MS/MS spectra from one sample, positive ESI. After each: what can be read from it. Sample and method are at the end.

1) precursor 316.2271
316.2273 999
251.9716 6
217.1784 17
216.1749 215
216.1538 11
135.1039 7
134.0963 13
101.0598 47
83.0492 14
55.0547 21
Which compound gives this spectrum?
Ion formula C20H30NO2+; adduct and structure open. Eluted at 3.8 min.
Assigned peaks: 316.2273: C20H30NO2+ precursor; 216.1749: C15H22N+; 134.0963: C9H12N+; 101.0598: C5H9O2+; 83.0492: C5H7O+; 55.0547: C4H7+

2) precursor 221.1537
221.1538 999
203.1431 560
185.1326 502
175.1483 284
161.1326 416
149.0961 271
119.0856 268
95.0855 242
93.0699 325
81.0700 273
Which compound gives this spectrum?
Ion formula C14H21O2+; adduct and structure open. Eluted at 3.8 min.
Assigned peaks: 221.1538: C14H21O2+ precursor; 203.1431: C14H19O+; 185.1326: C14H17+; 175.1483: C13H19+; 161.1326: C12H17+; 149.0961: C10H13O+; 119.0856: C9H11+; 95.0855: C7H11+; 93.0699: C7H9+; 81.0700: C6H9+

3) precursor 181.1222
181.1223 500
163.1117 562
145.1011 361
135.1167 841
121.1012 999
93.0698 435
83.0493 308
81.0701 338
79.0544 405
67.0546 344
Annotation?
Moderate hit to Dihydroactinidiolide, CC1(C)CCCC2(C)OC(=O)C=C12; C11H16O2 as [M+H]+. The formula is firmer than the structure. Eluted at 4.1 min.
Assigned peaks: 181.1223: C11H17O2+ precursor; 163.1117: C11H15O+; 145.1011: C11H13+; 135.1167: C10H15+; 121.1012: C9H13+; 93.0698: C7H9+; 81.0701: C6H9+; 79.0544: C6H7+; 67.0546: C5H7+

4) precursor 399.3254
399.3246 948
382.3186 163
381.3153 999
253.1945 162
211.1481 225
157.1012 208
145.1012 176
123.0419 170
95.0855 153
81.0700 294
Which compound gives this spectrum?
Ion formula C27H43O2+; adduct and structure open. Eluted at 4.5 min.
Assigned peaks: 399.3246: C27H43O2+ precursor; 381.3153: C27H41O+; 253.1945: C19H25+; 211.1481: C16H19+; 157.1012: C12H13+; 145.1012: C11H13+; 95.0855: C7H11+; 81.0700: C6H9+
Ranked candidates for C27H46O4 [M+H-2H2O]+: CC(CO)CCCC(C)C1CCC2C3C(O)C=C4CC(O)CCC4(C)C3CC(O)C12C, p=0.19; other, p=0.81

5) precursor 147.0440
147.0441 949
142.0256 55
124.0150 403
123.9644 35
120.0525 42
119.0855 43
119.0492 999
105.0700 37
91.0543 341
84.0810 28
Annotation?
Ion formula C9H7O2+; adduct and structure open. Eluted at 3.8 min.
Assigned peaks: 147.0441: C9H7O2+ precursor; 119.0492: C8H7O+; 91.0543: C7H7+

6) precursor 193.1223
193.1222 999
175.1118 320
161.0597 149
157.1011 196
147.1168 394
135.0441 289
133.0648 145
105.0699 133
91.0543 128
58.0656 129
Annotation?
Ion formula C12H17O2+; adduct and structure open. Eluted at 4.3 min.
Assigned peaks: 193.1222: C12H17O2+ precursor; 175.1118: C12H15O+; 157.1011: C12H13+; 147.1168: C11H15+; 135.0441: C8H7O2+; 133.0648: C9H9O+; 105.0699: C8H9+; 91.0543: C7H7+

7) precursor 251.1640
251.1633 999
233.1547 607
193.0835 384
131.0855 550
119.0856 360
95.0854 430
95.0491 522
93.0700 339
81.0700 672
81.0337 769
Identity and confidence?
Ion formula C15H23O3+; adduct and structure open. Eluted at 4.0 min.
Assigned peaks: 251.1633: C15H23O3+ precursor; 131.0855: C10H11+; 119.0856: C9H11+; 95.0854: C7H11+; 95.0491: C6H7O+; 93.0700: C7H9+; 81.0700: C6H9+; 81.0337: C5H5O+
Ranked candidates for C15H22O3 [M+H]+: 11-(furan-2-yl)undec-9-enoic acid, O=C(O)CCCCCCCC=CCc1ccco1, p=0.19; other, p=0.81

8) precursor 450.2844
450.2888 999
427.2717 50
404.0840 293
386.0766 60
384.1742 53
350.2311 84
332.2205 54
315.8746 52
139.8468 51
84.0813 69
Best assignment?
Not annotated. Eluted at 3.8 min.

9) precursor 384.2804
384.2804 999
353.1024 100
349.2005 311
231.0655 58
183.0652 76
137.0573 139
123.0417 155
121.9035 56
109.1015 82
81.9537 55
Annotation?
Unassigned. Eluted at 4.5 min.

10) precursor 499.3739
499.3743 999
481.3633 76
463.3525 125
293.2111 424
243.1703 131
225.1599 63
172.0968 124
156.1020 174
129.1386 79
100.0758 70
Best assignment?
Ion formula C27H51N2O6+; adduct and structure open. Class: Fatty Acyls. Eluted at 4.2 min.
Assigned peaks: 499.3743: C27H51N2O6+ precursor; 481.3633: C27H49N2O5+; 463.3525: C27H47N2O4+; 293.2111: C18H29O3+; 243.1703: C12H23N2O3+; 225.1599: C12H21N2O2+; 172.0968: C8H14NO3+; 156.1020: C8H14NO2+; 129.1386: C7H17N2+; 100.0758: C5H10NO+

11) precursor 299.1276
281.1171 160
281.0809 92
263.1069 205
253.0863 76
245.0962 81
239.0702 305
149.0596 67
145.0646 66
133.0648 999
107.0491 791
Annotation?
[M+H]+, C18H18O4, c1(CC2C(=O)OCC2Cc2cccc(O)c2)cccc(O)c1, Enterolactone [level 2]. Eluted at 4.2 min.
Assigned peaks: 281.1171: C18H17O3+; 263.1069: C18H15O2+; 245.0962: C18H13O+; 149.0596: C9H9O2+; 145.0646: C10H9O+; 133.0648: C9H9O+; 107.0491: C7H7O+

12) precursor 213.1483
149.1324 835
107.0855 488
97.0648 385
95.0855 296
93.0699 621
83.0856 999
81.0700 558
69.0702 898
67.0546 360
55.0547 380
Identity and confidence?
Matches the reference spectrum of Dodecanedioic acid. Formula C12H22O4, ion [M+H-H2O]+, structure O=C(O)CCCCCCCCCCC(=O)O. In shorthand, FA 12:1;O2. Chain, branch and double-bond positions are not determined. Eluted at 4.5 min.
Assigned peaks: 149.1324: C11H17+; 107.0855: C8H11+; 97.0648: C6H9O+; 95.0855: C7H11+; 93.0699: C7H9+; 83.0856: C6H11+; 81.0700: C6H9+; 69.0702: C5H9+; 67.0546: C5H7+; 55.0547: C4H7+

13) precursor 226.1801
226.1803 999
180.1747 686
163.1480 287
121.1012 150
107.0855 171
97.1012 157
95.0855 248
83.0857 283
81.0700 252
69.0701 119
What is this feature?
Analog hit: FA 13:1;O2 | [M+H-H2O]+ | delta -0.9840 | +HN -O. 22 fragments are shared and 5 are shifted. Ion formula C13H24NO2+. Likely change: O replaced by NH (such as acid to amide). The link is tentative. Eluted at 4.3 min.
Assigned peaks: 226.1803: C13H24NO2+ precursor; 180.1747: C12H22N+; 163.1480: C12H19+; 121.1012: C9H13+; 107.0855: C8H11+; 97.1012: C7H13+; 95.0855: C7H11+; 83.0857: C6H11+; 81.0700: C6H9+; 69.0701: C5H9+

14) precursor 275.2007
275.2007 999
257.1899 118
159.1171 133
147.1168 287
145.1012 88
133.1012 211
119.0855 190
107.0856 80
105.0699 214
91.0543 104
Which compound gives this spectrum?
Ion formula C18H27O2+; adduct and structure open. Class: Fatty Acyls. Eluted at 3.9 min.
Assigned peaks: 275.2007: C18H27O2+ precursor; 257.1899: C18H25O+; 159.1171: C12H15+; 147.1168: C11H15+; 145.1012: C11H13+; 133.1012: C10H13+; 119.0855: C9H11+; 107.0856: C8H11+; 105.0699: C8H9+; 91.0543: C7H7+

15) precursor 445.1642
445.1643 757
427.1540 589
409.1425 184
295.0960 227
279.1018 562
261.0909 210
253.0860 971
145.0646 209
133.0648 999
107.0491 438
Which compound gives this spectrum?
Ion formula C27H25O6+; adduct and structure open. Eluted at 4.2 min.
Assigned peaks: 445.1643: C27H25O6+ precursor; 427.1540: C27H23O5+; 409.1425: C27H21O4+; 295.0960: C18H15O4+; 279.1018: C18H15O3+; 261.0909: C18H13O2+; 253.0860: C16H13O3+; 145.0646: C10H9O+; 133.0648: C9H9O+; 107.0491: C7H7O+

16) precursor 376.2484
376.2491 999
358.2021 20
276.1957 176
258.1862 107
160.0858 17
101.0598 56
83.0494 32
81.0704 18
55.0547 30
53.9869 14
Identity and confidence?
Ion formula C22H34NO4+; adduct and structure open. Eluted at 3.9 min.
Assigned peaks: 376.2491: C22H34NO4+ precursor; 276.1957: C17H26NO2+; 258.1862: C17H24NO+; 101.0598: C5H9O2+; 83.0494: C5H7O+; 81.0704: C6H9+; 55.0547: C4H7+

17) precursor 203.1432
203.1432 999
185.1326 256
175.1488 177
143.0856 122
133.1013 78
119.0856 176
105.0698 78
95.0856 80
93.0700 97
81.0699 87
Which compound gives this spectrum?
Ion formula C14H19O+; adduct and structure open. Eluted at 3.9 min.
Assigned peaks: 203.1432: C14H19O+ precursor; 185.1326: C14H17+; 175.1488: C13H19+; 143.0856: C11H11+; 133.1013: C10H13+; 119.0856: C9H11+; 105.0698: C8H9+; 95.0856: C7H11+; 93.0700: C7H9+; 81.0699: C6H9+

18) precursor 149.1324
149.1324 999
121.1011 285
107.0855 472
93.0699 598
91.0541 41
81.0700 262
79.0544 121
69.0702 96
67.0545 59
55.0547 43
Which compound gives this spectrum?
Ion formula C11H17+; adduct and structure open. Eluted at 4.4 min.
Assigned peaks: 149.1324: C11H17+ precursor; 121.1011: C9H13+; 107.0855: C8H11+; 93.0699: C7H9+; 91.0541: C7H7+; 81.0700: C6H9+; 79.0544: C6H7+; 69.0702: C5H9+; 67.0545: C5H7+; 55.0547: C4H7+

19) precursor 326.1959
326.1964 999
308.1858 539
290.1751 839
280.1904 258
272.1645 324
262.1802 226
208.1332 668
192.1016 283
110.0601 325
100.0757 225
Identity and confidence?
Ion formula C17H28NO5+; adduct and structure open. Eluted at 4.2 min.
Assigned peaks: 326.1964: C17H28NO5+ precursor; 308.1858: C17H26NO4+; 290.1751: C17H24NO3+; 280.1904: C16H26NO3+; 272.1645: C17H22NO2+; 262.1802: C16H24NO2+; 208.1332: C12H18NO2+; 192.1016: C11H14NO2+; 110.0601: C6H8NO+; 100.0757: C5H10NO+

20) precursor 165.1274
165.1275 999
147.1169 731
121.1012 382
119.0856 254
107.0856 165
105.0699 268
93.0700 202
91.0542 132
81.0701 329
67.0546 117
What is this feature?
Ion formula C11H17O+; adduct and structure open. Eluted at 4.0 min.
Assigned peaks: 165.1275: C11H17O+ precursor; 147.1169: C11H15+; 121.1012: C9H13+; 119.0856: C9H11+; 107.0856: C8H11+; 105.0699: C8H9+; 93.0700: C7H9+; 91.0542: C7H7+; 81.0701: C6H9+; 67.0546: C5H7+

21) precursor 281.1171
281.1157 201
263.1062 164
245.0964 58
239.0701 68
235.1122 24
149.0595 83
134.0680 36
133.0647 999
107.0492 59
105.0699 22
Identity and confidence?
Ion formula C18H17O3+; adduct and structure open. Class: Furanoid lignans. Eluted at 4.2 min.
Assigned peaks: 281.1157: C18H17O3+ precursor; 263.1062: C18H15O2+; 245.0964: C18H13O+; 239.0701: C15H11O3+; 149.0595: C9H9O2+; 133.0647: C9H9O+; 107.0492: C7H7O+

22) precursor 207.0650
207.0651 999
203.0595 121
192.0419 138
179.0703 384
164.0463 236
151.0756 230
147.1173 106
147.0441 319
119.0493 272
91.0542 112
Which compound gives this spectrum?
Ion C11H11O4+, likely [M+H]+ of C11H10O4; structure open. Eluted at 4.5 min.
Assigned peaks: 207.0651: C11H11O4+ precursor; 192.0419: C10H8O4+•; 179.0703: C10H11O3+; 164.0463: C9H8O3+•; 151.0756: C9H11O2+; 147.0441: C9H7O2+; 119.0493: C8H7O+; 91.0542: C7H7+

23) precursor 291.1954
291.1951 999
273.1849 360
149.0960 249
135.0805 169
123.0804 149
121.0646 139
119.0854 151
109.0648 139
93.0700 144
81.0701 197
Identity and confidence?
Ion formula C18H27O3+; adduct and structure open. Eluted at 4.0 min.
Assigned peaks: 291.1951: C18H27O3+ precursor; 273.1849: C18H25O2+; 149.0960: C10H13O+; 135.0805: C9H11O+; 123.0804: C8H11O+; 121.0646: C8H9O+; 119.0854: C9H11+; 109.0648: C7H9O+; 93.0700: C7H9+; 81.0701: C6H9+

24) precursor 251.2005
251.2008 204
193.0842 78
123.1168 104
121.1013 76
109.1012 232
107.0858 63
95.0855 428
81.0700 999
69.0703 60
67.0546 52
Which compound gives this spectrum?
Ion C16H27O2+, likely [M+H]+ of C16H26O2; structure open. Eluted at 4.3 min.
Assigned peaks: 251.2008: C16H27O2+ precursor; 123.1168: C9H15+; 121.1013: C9H13+; 109.1012: C8H13+; 107.0858: C8H11+; 95.0855: C7H11+; 81.0700: C6H9+; 69.0703: C5H9+; 67.0546: C5H7+

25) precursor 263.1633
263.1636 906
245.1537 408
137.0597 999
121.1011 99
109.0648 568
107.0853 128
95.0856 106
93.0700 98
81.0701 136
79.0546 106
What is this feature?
Ion formula probably C16H23O3+. Eluted at 4.4 min.
Assigned peaks: 263.1636: C16H23O3+ precursor; 245.1537: C16H21O2+; 137.0597: C8H9O2+; 121.1011: C9H13+; 109.0648: C7H9O+; 107.0853: C8H11+; 95.0856: C7H11+; 93.0700: C7H9+; 81.0701: C6H9+; 79.0546: C6H7+

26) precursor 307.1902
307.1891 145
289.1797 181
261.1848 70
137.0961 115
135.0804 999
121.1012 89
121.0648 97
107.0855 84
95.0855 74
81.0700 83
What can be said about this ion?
Ion formula C18H27O4+; adduct and structure open. Eluted at 4.2 min.
Assigned peaks: 307.1891: C18H27O4+ precursor; 289.1797: C18H25O3+; 261.1848: C17H25O2+; 137.0961: C9H13O+; 135.0804: C9H11O+; 121.1012: C9H13+; 121.0648: C8H9O+; 107.0855: C8H11+; 95.0855: C7H11+; 81.0700: C6H9+

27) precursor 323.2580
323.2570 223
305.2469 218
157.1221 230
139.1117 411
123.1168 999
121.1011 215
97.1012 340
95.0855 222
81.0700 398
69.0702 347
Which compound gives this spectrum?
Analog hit: FA 18:1;O2 | [M+H-H2O]+ | delta +26.0157 | +C2H2. (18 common, 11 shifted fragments) Ion formula C20H35O3+. The formula is firmer than the structure. Eluted at 4.5 min.
Assigned peaks: 323.2570: C20H35O3+ precursor; 305.2469: C20H33O2+; 139.1117: C9H15O+; 123.1168: C9H15+; 121.1011: C9H13+; 97.1012: C7H13+; 95.0855: C7H11+; 81.0700: C6H9+; 69.0702: C5H9+

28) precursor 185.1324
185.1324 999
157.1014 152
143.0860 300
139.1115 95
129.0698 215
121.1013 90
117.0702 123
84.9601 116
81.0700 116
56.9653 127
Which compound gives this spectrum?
Ion formula C14H17+; adduct and structure open. Eluted at 3.9 min.
Assigned peaks: 185.1324: C14H17+ precursor; 157.1014: C12H13+; 143.0860: C11H11+; 129.0698: C10H9+; 121.1013: C9H13+; 117.0702: C9H9+; 81.0700: C6H9+

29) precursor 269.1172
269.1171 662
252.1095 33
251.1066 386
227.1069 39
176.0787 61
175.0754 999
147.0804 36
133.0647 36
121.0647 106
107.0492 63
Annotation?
Ion formula C17H17O3+; adduct and structure open. Eluted at 4.1 min.
Assigned peaks: 269.1171: C17H17O3+ precursor; 251.1066: C17H15O2+; 175.0754: C11H11O2+; 121.0647: C8H9O+; 107.0492: C7H7O+

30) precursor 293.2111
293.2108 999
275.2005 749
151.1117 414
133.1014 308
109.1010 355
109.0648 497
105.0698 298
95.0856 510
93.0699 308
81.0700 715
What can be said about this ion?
Ion formula C18H29O3+; adduct and structure open. Eluted at 4.5 min.
Assigned peaks: 293.2108: C18H29O3+ precursor; 275.2005: C18H27O2+; 151.1117: C10H15O+; 133.1014: C10H13+; 109.1010: C8H13+; 109.0648: C7H9O+; 105.0698: C8H9+; 95.0856: C7H11+; 93.0699: C7H9+; 81.0700: C6H9+

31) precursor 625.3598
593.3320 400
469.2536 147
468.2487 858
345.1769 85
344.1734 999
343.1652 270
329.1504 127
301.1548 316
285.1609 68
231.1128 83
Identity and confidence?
Ion C34H49N4O7+, likely [M+H]+ of C34H48N4O7; structure open. Eluted at 3.9 min.
Assigned peaks: 593.3320: C33H45N4O6+; 468.2487: C26H34N3O5+; 344.1734: C19H24N2O4+•; 343.1652: C19H23N2O4+; 329.1504: C18H21N2O4+; 301.1548: C17H21N2O3+; 231.1128: C13H15N2O2+

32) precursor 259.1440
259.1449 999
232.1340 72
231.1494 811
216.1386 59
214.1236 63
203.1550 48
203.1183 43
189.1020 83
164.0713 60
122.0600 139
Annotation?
Ion formula C15H19N2O2+; adduct and structure open. Eluted at 3.9 min.
Assigned peaks: 259.1449: C15H19N2O2+ precursor; 232.1340: C14H18NO2+; 231.1494: C14H19N2O+; 216.1386: C14H18NO+; 214.1236: C14H16NO+; 203.1550: C13H19N2+; 203.1183: C12H15N2O+; 189.1020: C11H13N2O+; 164.0713: C9H10NO2+; 122.0600: C7H8NO+

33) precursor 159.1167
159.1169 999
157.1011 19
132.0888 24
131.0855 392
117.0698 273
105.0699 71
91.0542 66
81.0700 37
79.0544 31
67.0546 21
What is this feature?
Ion formula C12H15+; adduct and structure open. Eluted at 4.5 min.
Assigned peaks: 159.1169: C12H15+ precursor; 131.0855: C10H11+; 117.0698: C9H9+; 105.0699: C8H9+; 91.0542: C7H7+; 81.0700: C6H9+; 79.0544: C6H7+; 67.0546: C5H7+

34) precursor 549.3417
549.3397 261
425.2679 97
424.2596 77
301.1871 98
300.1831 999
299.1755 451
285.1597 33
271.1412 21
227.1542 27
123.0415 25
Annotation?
No confident match or formula. Eluted at 4.3 min.

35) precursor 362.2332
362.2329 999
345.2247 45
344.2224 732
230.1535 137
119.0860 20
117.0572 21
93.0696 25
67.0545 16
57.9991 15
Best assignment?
Ion formula probably C21H32NO4+. Eluted at 4.0 min.
Assigned peaks: 362.2329: C21H32NO4+ precursor; 344.2224: C21H30NO3+; 230.1535: C15H20NO+

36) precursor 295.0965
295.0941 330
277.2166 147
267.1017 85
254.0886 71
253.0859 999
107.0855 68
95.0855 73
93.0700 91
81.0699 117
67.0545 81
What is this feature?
Ion formula C18H15O4+; adduct and structure open. Eluted at 4.4 min.
Assigned peaks: 295.0941: C18H15O4+ precursor; 267.1017: C17H15O3+; 253.0859: C16H13O3+; 93.0700: C7H9+; 81.0699: C6H9+; 67.0545: C5H7+

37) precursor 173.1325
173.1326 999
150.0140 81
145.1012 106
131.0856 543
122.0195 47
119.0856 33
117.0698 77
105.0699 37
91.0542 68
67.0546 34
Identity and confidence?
Ion formula C13H17+; adduct and structure open. Eluted at 4.0 min.
Assigned peaks: 173.1326: C13H17+ precursor; 145.1012: C11H13+; 131.0856: C10H11+; 119.0856: C9H11+; 117.0698: C9H9+; 105.0699: C8H9+; 91.0542: C7H7+; 67.0546: C5H7+

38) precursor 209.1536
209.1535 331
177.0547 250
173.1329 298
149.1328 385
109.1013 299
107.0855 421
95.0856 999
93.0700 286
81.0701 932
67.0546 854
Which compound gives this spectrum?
Ion formula C13H21O2+; adduct and structure open. Eluted at 4.0 min.
Assigned peaks: 209.1535: C13H21O2+ precursor; 173.1329: C13H17+; 149.1328: C11H17+; 109.1013: C8H13+; 107.0855: C8H11+; 95.0856: C7H11+; 93.0700: C7H9+; 81.0701: C6H9+; 67.0546: C5H7+

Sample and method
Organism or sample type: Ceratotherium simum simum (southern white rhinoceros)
Instrument: Q Exactive
This injection: setting: zoo; sex: female; material: feces; extract: methanol-water (1:1); method: C18 reverse phase, positive ESI, Q Exactive; latitude and longitude as deposited: 32.88 N, 117.23 W; health: healthy
Project: SD Zoo - Rhino fecal samples 2019
